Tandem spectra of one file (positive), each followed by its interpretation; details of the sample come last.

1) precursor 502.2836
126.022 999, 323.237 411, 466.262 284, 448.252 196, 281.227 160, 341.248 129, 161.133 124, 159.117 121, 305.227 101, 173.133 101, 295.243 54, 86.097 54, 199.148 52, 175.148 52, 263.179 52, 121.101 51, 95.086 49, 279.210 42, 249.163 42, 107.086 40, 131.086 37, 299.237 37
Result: Ion C25H44NO7S+, likely [M+H]+ of C25H43NO7S; structure open. Elutes at 3.4 min.
Peaks: 466.262: C25H40NO5S+ (loss of 2 H2O) | 448.252: C25H38NO4S+ (loss of 3 H2O) | 341.248: C23H33O2+ | 323.237: C23H31O+ | 305.227: C23H29+ | 263.179: C20H23+ | 249.163: C19H21+ | 199.148: C15H19+ | 175.148: C13H19+ | 173.133: C13H17+ | 161.133: C12H17+ | 159.117: C12H15+ | 126.022: C2H8NO3S+ | 121.101: C9H13+ | 107.086: C8H11+ | 95.086: C7H11+ | 86.097: C5H12N+
Chance of each structure for C25H43NO7S [M+H]+: 13% CC(CC(=O)NCCS(=O)(=O)O)C1CCC2C3C(O)C(O)C4CC(O)CCC4(C)C3CCC12C (in silico) | 6% CC(CC(=O)NCCS(=O)(=O)O)C1CCC2C3C(O)CC4CC(O)CCC4(C)C3CC(O)C12C | 3% CC12CCC(O)CC1CC(O)C1C2CCC2(C)C(C(CO)CC(=O)NCCS(=O)(=O)O)CCC12 (in silico) | 78% other

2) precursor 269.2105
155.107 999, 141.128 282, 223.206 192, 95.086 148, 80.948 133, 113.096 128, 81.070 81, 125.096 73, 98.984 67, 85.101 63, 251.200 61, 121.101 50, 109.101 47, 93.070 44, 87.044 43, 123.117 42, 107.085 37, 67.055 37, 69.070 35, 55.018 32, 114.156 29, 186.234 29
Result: The ion is C16H29O3+. Elutes at 6.1 min.
Peaks: 251.200: C16H27O2+ (loss of H2O) | 223.206: C15H27O+ (loss of CH2O2) | 155.107: C9H15O2+ | 141.128: C9H17O+ | 125.096: C8H13O+ | 123.117: C9H15+ | 121.101: C9H13+ | 113.096: C7H13O+ | 109.101: C8H13+ | 95.086: C7H11+ | 93.070: C7H9+ | 87.044: C4H7O2+ | 85.101: C6H13+ | 81.070: C6H9+

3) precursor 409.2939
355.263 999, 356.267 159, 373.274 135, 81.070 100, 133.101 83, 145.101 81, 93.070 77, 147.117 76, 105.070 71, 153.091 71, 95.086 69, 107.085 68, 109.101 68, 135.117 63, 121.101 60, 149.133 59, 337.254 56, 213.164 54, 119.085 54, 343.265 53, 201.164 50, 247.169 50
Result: Formula C24H40O5, ion [M+H]+. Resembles cholic acid (CC(CCC(=O)O)C1CCC2C3C(O)CC4CC(O)CCC4(C)C3CC(O)C12C) but not peak for peak; possibly an isomer. Alternative with the same formula: Cygnocholic acid (CC(CCC(=O)O)C1CC(O)C2C3C(O)CC4CC(O)CCC4(C)C3CCC12C). Elutes at 5.2 min.
Peaks: 373.274: C24H37O3+ (loss of 2 H2O) | 355.263: C24H35O2+ (loss of 3 H2O) | 337.254: C24H33O+ (loss of H8O4) | 247.169: C16H23O2+ | 213.164: C16H21+ | 201.164: C15H21+ | 147.117: C11H15+ | 145.101: C11H13+ | 135.117: C10H15+ | 133.101: C10H13+ | 121.101: C9H13+ | 119.085: C9H11+ | 109.101: C8H13+ | 107.085: C8H11+ | 105.070: C8H9+ | 95.086: C7H11+ | 81.070: C6H9+

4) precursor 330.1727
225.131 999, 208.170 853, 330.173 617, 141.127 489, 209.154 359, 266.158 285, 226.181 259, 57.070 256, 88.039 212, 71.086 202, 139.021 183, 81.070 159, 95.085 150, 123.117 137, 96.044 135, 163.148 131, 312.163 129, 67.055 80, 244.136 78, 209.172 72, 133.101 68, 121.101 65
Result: The ion is C16H28NO4S+. Elutes at 4.5 min.
Peaks: 330.173: C16H28NO4S+ precursor | 312.163: C16H26NO3S+ (loss of H2O) | 244.136: C12H22NO2S+ (loss of C4H6O2) | 225.131: C13H21OS+ | 209.154: C13H21O2+ | 208.170: C13H22NO+ | 163.148: C12H19+ | 141.127: C9H17O+ | 139.021: C7H7OS+ | 133.101: C10H13+ | 123.117: C9H15+ | 121.101: C9H13+ | 96.044: C5H6NO+ | 95.085: C7H11+ | 88.039: C3H6NO2+ | 81.070: C6H9+ | 71.086: C5H11+ | 67.055: C5H7+ | 57.070: C4H9+

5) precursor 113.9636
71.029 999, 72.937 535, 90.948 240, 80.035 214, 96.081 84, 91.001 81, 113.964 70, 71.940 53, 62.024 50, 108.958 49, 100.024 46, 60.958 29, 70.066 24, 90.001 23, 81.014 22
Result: No confident match or formula. Elutes at 3.9 min.

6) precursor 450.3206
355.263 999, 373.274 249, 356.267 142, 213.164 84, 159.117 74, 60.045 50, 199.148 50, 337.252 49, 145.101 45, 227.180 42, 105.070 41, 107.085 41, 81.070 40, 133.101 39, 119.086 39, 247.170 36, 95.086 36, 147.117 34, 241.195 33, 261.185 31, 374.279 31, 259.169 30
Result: Ion formula probably C26H44NO5+. Elutes at 4.3 min.
Peaks: 373.274: C24H37O3+ (loss of C2H7NO2) | 355.263: C24H35O2+ (loss of C2H9NO3) | 337.252: C24H33O+ | 227.180: C17H23+ | 213.164: C16H21+ | 199.148: C15H19+ | 159.117: C12H15+ | 145.101: C11H13+ | 107.085: C8H11+ | 105.070: C8H9+ | 81.070: C6H9+

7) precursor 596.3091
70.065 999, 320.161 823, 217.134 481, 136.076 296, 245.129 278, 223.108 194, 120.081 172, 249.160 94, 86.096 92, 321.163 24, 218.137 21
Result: The ion is C31H42N5O7+. Elutes at 3.3 min.
Peaks: 320.161: C16H22N3O4+ | 249.160: C14H21N2O2+ | 245.129: C14H17N2O2+ | 223.108: C11H15N2O3+ | 217.134: C13H17N2O+ | 136.076: C8H10NO+ | 120.081: C8H10N+ | 86.096: C5H12N+ | 70.065: C4H8N+

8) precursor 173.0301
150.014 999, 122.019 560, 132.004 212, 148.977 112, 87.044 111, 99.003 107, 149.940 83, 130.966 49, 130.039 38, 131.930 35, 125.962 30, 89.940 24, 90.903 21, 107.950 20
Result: No annotation. Elutes at 4.0 min.

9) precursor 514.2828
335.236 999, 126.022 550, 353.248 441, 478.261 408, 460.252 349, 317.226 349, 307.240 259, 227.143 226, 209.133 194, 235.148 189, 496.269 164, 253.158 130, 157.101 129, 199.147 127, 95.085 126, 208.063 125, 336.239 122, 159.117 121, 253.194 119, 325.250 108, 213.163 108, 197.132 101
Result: The ion is C26H44NO7S+. Elutes at 3.9 min.
Peaks: 478.261: C26H40NO5S+ (loss of 2 H2O) | 460.252: C26H38NO4S+ (loss of 3 H2O) | 353.248: C24H33O2+ | 335.236: C24H31O+ | 317.226: C24H29+ | 253.194: C19H25+ | 253.158: C18H21O+ | 235.148: C18H19+ | 227.143: C16H19O+ | 213.163: C16H21+ | 209.133: C16H17+ | 208.063: C7H14NO4S+ | 199.147: C15H19+ | 197.132: C15H17+ | 159.117: C12H15+ | 157.101: C12H13+ | 126.022: C2H8NO3S+ | 95.085: C7H11+

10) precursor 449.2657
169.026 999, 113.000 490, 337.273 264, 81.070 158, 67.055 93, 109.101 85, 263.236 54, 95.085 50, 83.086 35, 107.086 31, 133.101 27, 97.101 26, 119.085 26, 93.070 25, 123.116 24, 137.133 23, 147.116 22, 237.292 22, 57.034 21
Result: Ion C22H42O7P+, likely [M+H]+ of C22H41O7P; structure open. Class: Glycerophospholipids. Elutes at 6.7 min.
Peaks: 337.273: C21H37O3+ | 263.236: C18H31O+ | 169.026: C4H10O5P+ | 113.000: CH6O4P+ | 109.101: C8H13+ | 95.085: C7H11+ | 81.070: C6H9+ | 67.055: C5H7+
Chance of each structure for C22H41O7P [M+H]+: 44% CCCCCC=CCC=CCCCCCCCC(=O)OCC(O)COP(=O)(O)OC | 5% CCCCCC=CCC=CCCCCCCCC(=O)OC(CO)COP(=O)(O)OC (in silico) | 51% other

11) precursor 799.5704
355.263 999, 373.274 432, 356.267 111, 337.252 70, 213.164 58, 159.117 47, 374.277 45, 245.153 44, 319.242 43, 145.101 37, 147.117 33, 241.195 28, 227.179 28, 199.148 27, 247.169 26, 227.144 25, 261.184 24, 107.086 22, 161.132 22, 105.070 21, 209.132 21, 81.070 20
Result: The ion is C48H79O9+. This ion alone may not settle the call. Elutes at 5.0 min.
Peaks: 373.274: C24H37O3+ | 355.263: C24H35O2+ | 337.252: C24H33O+ | 319.242: C24H31+ | 245.153: C16H21O2+ | 213.164: C16H21+ | 159.117: C12H15+

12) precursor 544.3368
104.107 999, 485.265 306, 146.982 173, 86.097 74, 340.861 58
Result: Ion C26H52NNaO7P+, likely [M+Na]+ of C26H52NO7P; structure open. Elutes at 6.4 min.
Peaks: 485.265: C23H43NaO7P+ (loss of C3H9N) | 146.982: C2H5NaO4P+ | 104.107: C5H14NO+ | 86.097: C5H12N+

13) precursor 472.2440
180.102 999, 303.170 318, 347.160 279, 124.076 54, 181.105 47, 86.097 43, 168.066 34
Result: No confident match or formula. Elutes at 3.8 min.

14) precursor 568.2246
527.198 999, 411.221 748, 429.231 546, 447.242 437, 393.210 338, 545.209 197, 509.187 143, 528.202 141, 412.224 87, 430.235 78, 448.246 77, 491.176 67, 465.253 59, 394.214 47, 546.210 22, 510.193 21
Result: No confident match or formula. Elutes at 4.3 min.

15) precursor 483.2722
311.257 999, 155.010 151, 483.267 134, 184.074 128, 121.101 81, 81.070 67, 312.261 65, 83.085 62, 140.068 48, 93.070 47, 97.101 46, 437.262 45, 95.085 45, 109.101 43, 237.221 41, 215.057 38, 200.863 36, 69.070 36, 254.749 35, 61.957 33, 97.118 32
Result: Ion C22H44O9P+, likely [M+H]+ of C22H43O9P; structure open. Elutes at 5.9 min.
Peaks: 483.267: C22H44O9P+ precursor | 311.257: C19H35O3+ | 237.221: C16H29O+ | 184.074: C9H12O4+• | 155.010: C3H8O5P+ | 121.101: C9H13+ | 109.101: C8H13+ | 97.101: C7H13+ | 95.085: C7H11+ | 93.070: C7H9+ | 83.085: C6H11+ | 81.070: C6H9+

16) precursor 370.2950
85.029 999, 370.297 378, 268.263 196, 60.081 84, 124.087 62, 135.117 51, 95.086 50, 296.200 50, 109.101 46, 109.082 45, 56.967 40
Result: The ion is C21H40NO4+. Elutes at 5.6 min.
Peaks: 370.297: C21H40NO4+ precursor | 268.263: C17H34NO+ | 135.117: C10H15+ | 109.101: C8H13+ | 95.086: C7H11+ | 85.029: C4H5O2+ | 60.081: C3H10N+

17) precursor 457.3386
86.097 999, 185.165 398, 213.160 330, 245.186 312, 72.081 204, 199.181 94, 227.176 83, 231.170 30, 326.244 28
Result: The ion is C23H45N4O5+. Elutes at 3.5 min.
Peaks: 245.186: C12H25N2O3+ | 227.176: C12H23N2O2+ | 213.160: C11H21N2O2+ | 199.181: C11H23N2O+ | 185.165: C10H21N2O+ | 86.097: C5H12N+ | 72.081: C4H10N+

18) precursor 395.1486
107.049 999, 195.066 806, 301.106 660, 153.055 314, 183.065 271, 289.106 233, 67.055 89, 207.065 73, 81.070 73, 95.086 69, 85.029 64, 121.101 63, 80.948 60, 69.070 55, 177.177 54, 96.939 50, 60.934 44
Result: The ion is C23H23O6+. Elutes at 5.6 min.
Peaks: 301.106: C17H17O5+ (loss of C6H6O) | 207.065: C11H11O4+ | 195.066: C10H11O4+ | 183.065: C9H11O4+ | 153.055: C8H9O3+ | 121.101: C9H13+ | 107.049: C7H7O+ | 95.086: C7H11+ | 85.029: C4H5O2+ | 81.070: C6H9+ | 69.070: C5H9+ | 67.055: C5H7+

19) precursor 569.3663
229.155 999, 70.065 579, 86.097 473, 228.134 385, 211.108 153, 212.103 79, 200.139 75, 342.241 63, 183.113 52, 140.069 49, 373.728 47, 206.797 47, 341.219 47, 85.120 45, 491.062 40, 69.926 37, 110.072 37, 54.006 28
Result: Ion C27H49N6O7+, likely [M+H]+ of C27H48N6O7; structure open. Elutes at 3.5 min.
Peaks: 341.219: C16H29N4O4+ | 229.155: C11H21N2O3+ | 228.134: C10H18N3O3+ | 212.103: C9H14N3O3+ | 211.108: C10H15N2O3+ | 200.139: C9H18N3O2+ | 183.113: C9H15N2O2+ | 86.097: C5H12N+ | 70.065: C4H8N+

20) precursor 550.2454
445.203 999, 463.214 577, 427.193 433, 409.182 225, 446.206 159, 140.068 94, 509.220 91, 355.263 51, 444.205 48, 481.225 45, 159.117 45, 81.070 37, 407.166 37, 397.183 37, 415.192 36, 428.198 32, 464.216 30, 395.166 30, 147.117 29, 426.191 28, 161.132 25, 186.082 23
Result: No annotation. Elutes at 4.6 min.

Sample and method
Organism or sample type: Mus musculus
Mass spectrometer: Q Exactive
Preparation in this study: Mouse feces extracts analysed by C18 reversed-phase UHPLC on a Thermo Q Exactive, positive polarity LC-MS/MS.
Genotype: Fpr1 knockout
Material: feces
Medium: high-fat diet
Title: SEED - Fpr1
MassIVE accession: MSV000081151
